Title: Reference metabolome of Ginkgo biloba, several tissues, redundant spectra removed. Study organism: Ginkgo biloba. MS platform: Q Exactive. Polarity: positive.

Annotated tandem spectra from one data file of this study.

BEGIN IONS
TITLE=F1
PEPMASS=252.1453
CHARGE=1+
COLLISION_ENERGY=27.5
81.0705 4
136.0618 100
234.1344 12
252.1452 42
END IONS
Likely formula C11H17N5O2 ([M+H]+, ion C11H18N5O2+). Confidence 0.87.
Fragment ions: 252.1452: precursor | 234.1344: C11H16N5O+ | 136.0618: C5H6N5+ | 81.0705: C6H9+

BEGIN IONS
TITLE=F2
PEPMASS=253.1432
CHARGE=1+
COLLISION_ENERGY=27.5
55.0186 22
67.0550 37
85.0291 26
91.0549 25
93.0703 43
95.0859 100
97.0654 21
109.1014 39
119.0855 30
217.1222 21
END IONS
Composition C14H21O4+; not identified further. Confidence 1.00.
Fragment ions: 217.1222: C14H17O2+ | 119.0855: C9H11+ | 109.1014: C8H13+ | 97.0654: C6H9O+ | 95.0859: C7H11+ | 93.0703: C7H9+ | 91.0549: C7H7+ | 85.0291: C4H5O2+ | 67.0550: C5H7+ | 55.0186: C3H3O+

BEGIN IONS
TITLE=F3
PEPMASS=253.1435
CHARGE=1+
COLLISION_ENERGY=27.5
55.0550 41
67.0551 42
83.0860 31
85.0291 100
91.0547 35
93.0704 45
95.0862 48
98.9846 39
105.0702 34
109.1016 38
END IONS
Composition C14H21O4+; not identified further. Confidence 1.00.
Fragment ions: 109.1016: C8H13+ | 105.0702: C8H9+ | 95.0862: C7H11+ | 93.0704: C7H9+ | 91.0547: C7H7+ | 85.0291: C4H5O2+ | 83.0860: C6H11+ | 67.0551: C5H7+ | 55.0550: C4H7+

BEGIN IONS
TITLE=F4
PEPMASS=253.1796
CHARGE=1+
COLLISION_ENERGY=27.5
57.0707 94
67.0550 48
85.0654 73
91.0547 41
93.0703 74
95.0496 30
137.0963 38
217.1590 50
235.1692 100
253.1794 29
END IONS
Composition C15H25O3+; not identified further. Confidence 1.00.
Fragment ions: 253.1794: precursor | 235.1692: C15H23O2+ | 217.1590: C15H21O+ | 137.0963: C9H13O+ | 95.0496: C6H7O+ | 93.0703: C7H9+ | 91.0547: C7H7+ | 85.0654: C5H9O+ | 67.0550: C5H7+ | 57.0707: C4H9+

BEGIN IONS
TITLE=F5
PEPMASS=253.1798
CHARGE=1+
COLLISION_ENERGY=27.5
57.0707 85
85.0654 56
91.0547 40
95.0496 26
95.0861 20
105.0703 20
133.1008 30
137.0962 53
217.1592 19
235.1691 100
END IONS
Composition C15H25O3+; not identified further. Confidence 1.00.
Fragment ions: 235.1691: C15H23O2+ | 217.1592: C15H21O+ | 137.0962: C9H13O+ | 133.1008: C10H13+ | 105.0703: C8H9+ | 95.0861: C7H11+ | 95.0496: C6H7O+ | 91.0547: C7H7+ | 85.0654: C5H9O+ | 57.0707: C4H9+

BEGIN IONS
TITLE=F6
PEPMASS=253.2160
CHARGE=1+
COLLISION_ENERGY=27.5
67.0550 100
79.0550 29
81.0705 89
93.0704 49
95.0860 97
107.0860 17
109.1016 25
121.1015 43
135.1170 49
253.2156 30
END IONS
Composition C16H29O2+; not identified further. Confidence 1.00.
Fragment ions: 253.2156: precursor | 135.1170: C10H15+ | 121.1015: C9H13+ | 109.1016: C8H13+ | 107.0860: C8H11+ | 95.0860: C7H11+ | 93.0704: C7H9+ | 81.0705: C6H9+ | 79.0550: C6H7+ | 67.0550: C5H7+

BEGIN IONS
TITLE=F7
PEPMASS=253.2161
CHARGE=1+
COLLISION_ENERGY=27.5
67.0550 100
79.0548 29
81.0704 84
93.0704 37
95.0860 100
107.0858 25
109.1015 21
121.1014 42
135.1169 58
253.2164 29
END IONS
Composition C16H29O2+; not identified further. Confidence 1.00.
Fragment ions: 253.2164: precursor | 135.1169: C10H15+ | 121.1014: C9H13+ | 109.1015: C8H13+ | 107.0858: C8H11+ | 95.0860: C7H11+ | 93.0704: C7H9+ | 81.0704: C6H9+ | 79.0548: C6H7+ | 67.0550: C5H7+

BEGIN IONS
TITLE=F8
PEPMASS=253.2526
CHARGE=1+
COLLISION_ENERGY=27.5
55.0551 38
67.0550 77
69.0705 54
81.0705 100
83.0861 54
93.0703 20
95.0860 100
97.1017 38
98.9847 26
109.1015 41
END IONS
Composition C17H33O+; not identified further. Confidence 1.00.
Fragment ions: 109.1015: C8H13+ | 97.1017: C7H13+ | 95.0860: C7H11+ | 93.0703: C7H9+ | 83.0861: C6H11+ | 81.0705: C6H9+ | 69.0705: C5H9+ | 67.0550: C5H7+ | 55.0551: C4H7+

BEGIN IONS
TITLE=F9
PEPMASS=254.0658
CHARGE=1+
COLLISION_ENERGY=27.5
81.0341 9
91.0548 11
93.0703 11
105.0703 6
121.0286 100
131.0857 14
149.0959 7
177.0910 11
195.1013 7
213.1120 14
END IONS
Composition C11H12NO6+; not identified further. Confidence 0.91.
Fragment ions: 121.0286: C7H5O2+ | 105.0703: C8H9+ | 93.0703: C7H9+ | 91.0548: C7H7+ | 81.0341: C5H5O+

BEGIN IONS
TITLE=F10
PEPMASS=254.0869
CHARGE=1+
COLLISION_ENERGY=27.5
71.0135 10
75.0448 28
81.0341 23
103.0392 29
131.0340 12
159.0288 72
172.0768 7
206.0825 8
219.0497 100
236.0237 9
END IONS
Likely formula C8H12O8 ([M+NH4]+, ion C8H16NO8+). Confidence 0.97.
Possible structures for C8H12O8 [M+NH4]+ (probability): COC(=O)C(O)C(O)(C(=O)OC)C(=O)OC (in silico): 13% | COC(=O)C(O)C(O)(CC(=O)O)C(=O)OC: 9% | other: 78%
Fragment ions: 219.0497: C8H11O7+ | 159.0288: C6H7O5+ | 131.0340: C5H7O4+ | 103.0392: C4H7O3+ | 81.0341: C5H5O+ | 75.0448: C3H7O2+ | 71.0135: C3H3O2+

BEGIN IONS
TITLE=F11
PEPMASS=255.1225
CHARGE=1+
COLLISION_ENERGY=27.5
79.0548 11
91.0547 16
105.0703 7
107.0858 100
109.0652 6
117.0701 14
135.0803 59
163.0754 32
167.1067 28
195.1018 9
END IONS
Composition C13H19O5+; not identified further. Confidence 1.00.
Fragment ions: 195.1018: C11H15O3+ | 167.1067: C10H15O2+ | 163.0754: C10H11O2+ | 135.0803: C9H11O+ | 117.0701: C9H9+ | 109.0652: C7H9O+ | 107.0858: C8H11+ | 105.0703: C8H9+ | 91.0547: C7H7+ | 79.0548: C6H7+

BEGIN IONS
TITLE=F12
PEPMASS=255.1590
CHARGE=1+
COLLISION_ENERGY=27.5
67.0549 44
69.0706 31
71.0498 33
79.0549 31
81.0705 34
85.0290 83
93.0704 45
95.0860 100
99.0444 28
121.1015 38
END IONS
The ion is best explained as C14H23O4+.
Fragment ions: 121.1015: C9H13+ | 99.0444: C5H7O2+ | 95.0860: C7H11+ | 93.0704: C7H9+ | 85.0290: C4H5O2+ | 81.0705: C6H9+ | 79.0549: C6H7+ | 71.0498: C4H7O+ | 69.0706: C5H9+ | 67.0549: C5H7+

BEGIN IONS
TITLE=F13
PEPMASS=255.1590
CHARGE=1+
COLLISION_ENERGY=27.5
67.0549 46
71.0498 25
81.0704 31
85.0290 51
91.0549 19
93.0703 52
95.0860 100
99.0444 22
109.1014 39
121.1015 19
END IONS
Composition C14H23O4+; not identified further. Confidence 1.00.
Fragment ions: 121.1015: C9H13+ | 109.1014: C8H13+ | 99.0444: C5H7O2+ | 95.0860: C7H11+ | 93.0703: C7H9+ | 91.0549: C7H7+ | 85.0290: C4H5O2+ | 81.0704: C6H9+ | 71.0498: C4H7O+ | 67.0549: C5H7+

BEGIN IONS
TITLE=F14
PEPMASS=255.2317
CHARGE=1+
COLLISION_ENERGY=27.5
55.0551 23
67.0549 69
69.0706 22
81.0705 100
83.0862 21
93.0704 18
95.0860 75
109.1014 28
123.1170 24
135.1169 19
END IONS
Composition C16H31O2+; not identified further. Confidence 1.00.
Fragment ions: 135.1169: C10H15+ | 123.1170: C9H15+ | 109.1014: C8H13+ | 95.0860: C7H11+ | 93.0704: C7H9+ | 83.0862: C6H11+ | 81.0705: C6H9+ | 69.0706: C5H9+ | 67.0549: C5H7+ | 55.0551: C4H7+

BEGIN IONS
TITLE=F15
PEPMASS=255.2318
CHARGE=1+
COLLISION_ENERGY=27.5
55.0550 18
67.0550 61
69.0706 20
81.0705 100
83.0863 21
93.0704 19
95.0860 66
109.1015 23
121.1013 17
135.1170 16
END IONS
Composition C16H31O2+; not identified further. Confidence 1.00.
Fragment ions: 135.1170: C10H15+ | 121.1013: C9H13+ | 109.1015: C8H13+ | 95.0860: C7H11+ | 93.0704: C7H9+ | 83.0863: C6H11+ | 81.0705: C6H9+ | 69.0706: C5H9+ | 67.0550: C5H7+ | 55.0550: C4H7+

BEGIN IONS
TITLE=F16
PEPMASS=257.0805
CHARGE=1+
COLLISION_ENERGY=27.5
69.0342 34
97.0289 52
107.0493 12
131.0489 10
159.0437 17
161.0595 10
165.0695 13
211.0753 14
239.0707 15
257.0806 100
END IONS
Composition C15H13O4+; not identified further. Confidence 1.00.
Fragment ions: 257.0806: precursor | 239.0707: C15H11O3+ | 211.0753: C14H11O2+ | 165.0695: C13H9+ | 161.0595: C10H9O2+ | 159.0437: C10H7O2+ | 131.0489: C9H7O+ | 107.0493: C7H7O+ | 97.0289: C5H5O2+ | 69.0342: C4H5O+

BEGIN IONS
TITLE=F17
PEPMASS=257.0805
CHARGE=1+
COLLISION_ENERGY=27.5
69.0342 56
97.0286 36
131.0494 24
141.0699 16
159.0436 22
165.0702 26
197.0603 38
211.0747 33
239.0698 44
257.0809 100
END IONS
Composition C15H13O4+; not identified further. Confidence 1.00.
Fragment ions: 257.0809: precursor | 239.0698: C15H11O3+ | 211.0747: C14H11O2+ | 197.0603: C13H9O2+ | 165.0702: C13H9+ | 159.0436: C10H7O2+ | 141.0699: C11H9+ | 131.0494: C9H7O+ | 97.0286: C5H5O2+ | 69.0342: C4H5O+

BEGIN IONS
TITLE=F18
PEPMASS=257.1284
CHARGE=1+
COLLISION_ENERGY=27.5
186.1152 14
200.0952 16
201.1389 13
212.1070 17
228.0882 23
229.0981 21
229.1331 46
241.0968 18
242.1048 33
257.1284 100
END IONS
Composition C15H17N2O2+; not identified further. Confidence 1.00.
Fragment ions: 257.1284: precursor | 242.1048: C14H14N2O2+• | 241.0968: C14H13N2O2+ | 229.1331: C14H17N2O+ | 229.0981: C13H13N2O2+ | 212.1070: C14H14NO+ | 201.1389: C13H17N2+ | 200.0952: C12H12N2O+• | 186.1152: C12H14N2+•

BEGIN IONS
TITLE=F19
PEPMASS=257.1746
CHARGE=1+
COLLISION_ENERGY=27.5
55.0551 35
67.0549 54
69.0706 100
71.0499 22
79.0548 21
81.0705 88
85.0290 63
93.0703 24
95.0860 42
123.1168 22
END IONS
Composition C14H25O4+; not identified further. Confidence 1.00.
Fragment ions: 123.1168: C9H15+ | 95.0860: C7H11+ | 93.0703: C7H9+ | 85.0290: C4H5O2+ | 81.0705: C6H9+ | 79.0548: C6H7+ | 71.0499: C4H7O+ | 69.0706: C5H9+ | 67.0549: C5H7+ | 55.0551: C4H7+

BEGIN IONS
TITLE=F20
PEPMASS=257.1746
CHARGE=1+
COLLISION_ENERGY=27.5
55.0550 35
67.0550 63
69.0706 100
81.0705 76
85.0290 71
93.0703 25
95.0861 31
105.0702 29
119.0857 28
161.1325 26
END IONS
Composition C14H25O4+; not identified further. Confidence 1.00.
Fragment ions: 161.1325: C12H17+ | 119.0857: C9H11+ | 105.0702: C8H9+ | 95.0861: C7H11+ | 93.0703: C7H9+ | 85.0290: C4H5O2+ | 81.0705: C6H9+ | 69.0706: C5H9+ | 67.0550: C5H7+ | 55.0550: C4H7+

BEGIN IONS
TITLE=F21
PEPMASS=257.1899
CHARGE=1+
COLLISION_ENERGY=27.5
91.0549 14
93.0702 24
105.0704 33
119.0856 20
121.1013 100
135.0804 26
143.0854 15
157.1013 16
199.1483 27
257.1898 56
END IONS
Composition C18H25O+; not identified further. Class: Prenol lipids. Confidence 1.00.
Fragment ions: 257.1898: precursor | 199.1483: C15H19+ | 157.1013: C12H13+ | 143.0854: C11H11+ | 135.0804: C9H11O+ | 121.1013: C9H13+ | 119.0856: C9H11+ | 105.0704: C8H9+ | 93.0702: C7H9+ | 91.0549: C7H7+

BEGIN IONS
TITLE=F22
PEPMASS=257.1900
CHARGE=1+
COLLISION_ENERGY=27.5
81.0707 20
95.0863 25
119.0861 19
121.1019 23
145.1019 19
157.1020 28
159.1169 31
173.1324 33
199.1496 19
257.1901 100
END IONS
Composition C18H25O+; not identified further. Confidence 1.00.
Fragment ions: 257.1901: precursor | 173.1324: C13H17+ | 159.1169: C12H15+ | 157.1020: C12H13+ | 145.1019: C11H13+ | 121.1019: C9H13+ | 119.0861: C9H11+ | 95.0863: C7H11+ | 81.0707: C6H9+

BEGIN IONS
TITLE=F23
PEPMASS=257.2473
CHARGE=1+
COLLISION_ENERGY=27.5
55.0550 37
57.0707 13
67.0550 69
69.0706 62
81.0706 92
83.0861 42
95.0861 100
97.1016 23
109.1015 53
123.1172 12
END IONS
Composition C16H33O2+; not identified further. Confidence 1.00.
Possible structures for C16H32O2 [M+H]+ (probability): 16-hydroxyhexadecan-2-one, CC(=O)CCCCCCCCCCCCCCO: 9% | OCCCCCCC=CCCCCCCCCO (in silico): 8% | other: 83%
Fragment ions: 123.1172: C9H15+ | 109.1015: C8H13+ | 97.1016: C7H13+ | 95.0861: C7H11+ | 83.0861: C6H11+ | 81.0706: C6H9+ | 69.0706: C5H9+ | 67.0550: C5H7+ | 57.0707: C4H9+ | 55.0550: C4H7+

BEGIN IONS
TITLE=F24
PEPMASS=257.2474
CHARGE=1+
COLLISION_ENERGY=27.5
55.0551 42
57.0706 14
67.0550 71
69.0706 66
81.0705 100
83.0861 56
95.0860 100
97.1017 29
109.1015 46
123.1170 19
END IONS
Composition C16H33O2+; not identified further. Confidence 1.00.
Possible structures for C16H32O2 [M+H]+ (probability): 16-hydroxyhexadecan-2-one, CC(=O)CCCCCCCCCCCCCCO: 9% | OCCCCCCC=CCCCCCCCCO (in silico): 8% | other: 83%
Fragment ions: 123.1170: C9H15+ | 109.1015: C8H13+ | 97.1017: C7H13+ | 95.0860: C7H11+ | 83.0861: C6H11+ | 81.0705: C6H9+ | 69.0706: C5H9+ | 67.0550: C5H7+ | 57.0706: C4H9+ | 55.0551: C4H7+

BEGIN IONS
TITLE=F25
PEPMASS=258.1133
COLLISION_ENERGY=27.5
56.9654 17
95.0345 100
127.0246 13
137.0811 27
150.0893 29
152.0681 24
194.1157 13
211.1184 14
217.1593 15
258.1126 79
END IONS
Unknown.

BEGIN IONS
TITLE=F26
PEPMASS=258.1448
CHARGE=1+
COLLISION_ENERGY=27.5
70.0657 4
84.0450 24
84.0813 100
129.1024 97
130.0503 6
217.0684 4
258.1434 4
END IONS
Composition C11H20N3O4+; not identified further. Confidence 1.00.
Fragment ions: 258.1434: precursor | 130.0503: C5H8NO3+ | 129.1024: C6H13N2O+ | 84.0813: C5H10N+ | 84.0450: C4H6NO+ | 70.0657: C4H8N+

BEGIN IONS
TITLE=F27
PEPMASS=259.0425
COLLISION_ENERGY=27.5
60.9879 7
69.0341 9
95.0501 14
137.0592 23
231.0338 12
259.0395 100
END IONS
Unassigned.

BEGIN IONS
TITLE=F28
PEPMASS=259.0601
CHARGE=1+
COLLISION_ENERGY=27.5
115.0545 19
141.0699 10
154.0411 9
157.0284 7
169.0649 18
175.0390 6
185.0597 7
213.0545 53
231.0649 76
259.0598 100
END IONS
Likely formula C14H10O5 ([M+H]+, ion C14H11O5+). Confidence 0.97.
Possible structures for C14H10O5 [M+H]+ (probability): C=C1C(=O)OC2c3ccccc3C(=O)C12C(=O)OC: 7% | methyl 4-oxo-5H-pyrano[3,2-c]chromene-2-carboxylate, COC(=O)c1cc(=O)c2c(o1)-c1ccccc1OC2: 7% | other: 86%
Fragment ions: 259.0598: precursor | 231.0649: C13H11O4+ | 213.0545: C13H9O3+ | 185.0597: C12H9O2+ | 175.0390: C10H7O3+ | 169.0649: C12H9O+ | 154.0411: C11H6O+• | 141.0699: C11H9+ | 115.0545: C9H7+

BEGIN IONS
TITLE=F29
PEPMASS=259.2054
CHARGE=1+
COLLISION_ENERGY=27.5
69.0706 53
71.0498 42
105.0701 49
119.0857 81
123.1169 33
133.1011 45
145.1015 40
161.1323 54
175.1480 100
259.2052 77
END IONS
Composition C18H27O+; not identified further. Confidence 1.00.
Fragment ions: 259.2052: precursor | 175.1480: C13H19+ | 161.1323: C12H17+ | 145.1015: C11H13+ | 133.1011: C10H13+ | 123.1169: C9H15+ | 119.0857: C9H11+ | 105.0701: C8H9+ | 71.0498: C4H7O+ | 69.0706: C5H9+

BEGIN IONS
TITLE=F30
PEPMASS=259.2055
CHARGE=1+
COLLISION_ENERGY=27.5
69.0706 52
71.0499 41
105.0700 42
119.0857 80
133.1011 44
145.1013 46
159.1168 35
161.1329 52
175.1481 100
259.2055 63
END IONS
Composition C18H27O+; not identified further. Class: Prenol lipids. Confidence 1.00.
Fragment ions: 259.2055: precursor | 175.1481: C13H19+ | 161.1329: C12H17+ | 159.1168: C12H15+ | 145.1013: C11H13+ | 133.1011: C10H13+ | 119.0857: C9H11+ | 105.0700: C8H9+ | 71.0499: C4H7O+ | 69.0706: C5H9+

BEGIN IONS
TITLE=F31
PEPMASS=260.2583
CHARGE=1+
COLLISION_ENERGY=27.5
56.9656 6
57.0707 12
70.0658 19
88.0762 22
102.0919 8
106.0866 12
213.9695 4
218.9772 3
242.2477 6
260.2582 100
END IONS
Composition C15H34NO2+; not identified further. Confidence 1.00.
Fragment ions: 260.2582: precursor | 242.2477: C15H32NO+ | 57.0707: C4H9+

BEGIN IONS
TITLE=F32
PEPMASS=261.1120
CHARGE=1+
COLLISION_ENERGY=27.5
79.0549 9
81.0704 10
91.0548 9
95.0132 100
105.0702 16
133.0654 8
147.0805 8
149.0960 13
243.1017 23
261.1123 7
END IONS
Composition C15H17O4+; not identified further. Confidence 0.99.
Fragment ions: 261.1123: precursor | 243.1017: C15H15O3+ | 149.0960: C10H13O+ | 147.0805: C10H11O+ | 133.0654: C9H9O+ | 105.0702: C8H9+ | 95.0132: C5H3O2+ | 91.0548: C7H7+ | 81.0704: C6H9+ | 79.0549: C6H7+

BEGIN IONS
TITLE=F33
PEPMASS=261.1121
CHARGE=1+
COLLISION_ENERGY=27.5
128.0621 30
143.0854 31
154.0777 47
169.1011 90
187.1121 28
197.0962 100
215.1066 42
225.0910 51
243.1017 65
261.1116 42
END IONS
Composition C15H17O4+; not identified further. Confidence 1.00.
Fragment ions: 261.1116: precursor | 243.1017: C15H15O3+ | 225.0910: C15H13O2+ | 215.1066: C14H15O2+ | 197.0962: C14H13O+ | 187.1121: C13H15O+ | 169.1011: C13H13+ | 154.0777: C12H10+• | 143.0854: C11H11+ | 128.0621: C10H8+•

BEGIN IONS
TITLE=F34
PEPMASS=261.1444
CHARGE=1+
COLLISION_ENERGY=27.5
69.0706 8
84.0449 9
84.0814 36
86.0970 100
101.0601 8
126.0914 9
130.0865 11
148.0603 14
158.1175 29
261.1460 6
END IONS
C11H20N2O5, [M+H]+: Leu-Glu or an isomer (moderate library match). CC(C)CC(N)C(=O)NC(CCC(=O)O)C(=O)O.
Fragment ions: 261.1460: precursor | 148.0603: C5H10NO4+ | 130.0865: C6H12NO2+ | 86.0970: C5H12N+ | 84.0814: C5H10N+ | 84.0449: C4H6NO+ | 69.0706: C5H9+

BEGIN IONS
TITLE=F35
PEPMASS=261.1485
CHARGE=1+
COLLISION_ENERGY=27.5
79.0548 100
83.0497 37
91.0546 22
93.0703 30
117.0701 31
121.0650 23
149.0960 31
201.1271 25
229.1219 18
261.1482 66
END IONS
Composition C16H21O3+; not identified further. Confidence 1.00.
Fragment ions: 261.1482: precursor | 229.1219: C15H17O2+ | 201.1271: C14H17O+ | 149.0960: C10H13O+ | 121.0650: C8H9O+ | 117.0701: C9H9+ | 93.0703: C7H9+ | 91.0546: C7H7+ | 83.0497: C5H7O+ | 79.0548: C6H7+

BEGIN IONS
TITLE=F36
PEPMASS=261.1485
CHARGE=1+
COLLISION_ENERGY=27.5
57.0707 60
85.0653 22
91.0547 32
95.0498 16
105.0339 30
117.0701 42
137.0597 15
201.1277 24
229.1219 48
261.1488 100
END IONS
Composition C16H21O3+; not identified further. Confidence 0.99.
Fragment ions: 261.1488: precursor | 229.1219: C15H17O2+ | 201.1277: C14H17O+ | 137.0597: C8H9O2+ | 117.0701: C9H9+ | 105.0339: C7H5O+ | 95.0498: C6H7O+ | 91.0547: C7H7+ | 85.0653: C5H9O+ | 57.0707: C4H9+

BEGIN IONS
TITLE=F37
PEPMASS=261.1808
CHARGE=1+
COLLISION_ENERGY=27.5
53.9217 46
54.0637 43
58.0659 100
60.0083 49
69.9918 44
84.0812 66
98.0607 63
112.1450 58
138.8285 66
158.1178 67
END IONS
Likely formula C12H24N2O4 ([M+H]+, ion C12H25N2O4+). Confidence 0.90.
Possible structures for C12H24N2O4 [M+H]+ (probability): CCOC(=O)C(CC)NC(C)C(=O)NCCOC: 12% | other: 88%
Fragment ions: 158.1178: C8H16NO2+ | 98.0607: C5H8NO+ | 84.0812: C5H10N+ | 69.9918: C2NO2+ | 60.0083: CH2NO2+ | 58.0659: C3H8N+

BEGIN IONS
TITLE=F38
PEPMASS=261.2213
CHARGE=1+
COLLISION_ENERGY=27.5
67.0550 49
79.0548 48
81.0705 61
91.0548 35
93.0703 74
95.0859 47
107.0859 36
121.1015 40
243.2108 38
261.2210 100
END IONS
Composition C18H29O+; not identified further. Confidence 1.00.
Fragment ions: 261.2210: precursor | 243.2108: C18H27+ | 121.1015: C9H13+ | 107.0859: C8H11+ | 95.0859: C7H11+ | 93.0703: C7H9+ | 91.0548: C7H7+ | 81.0705: C6H9+ | 79.0548: C6H7+ | 67.0550: C5H7+
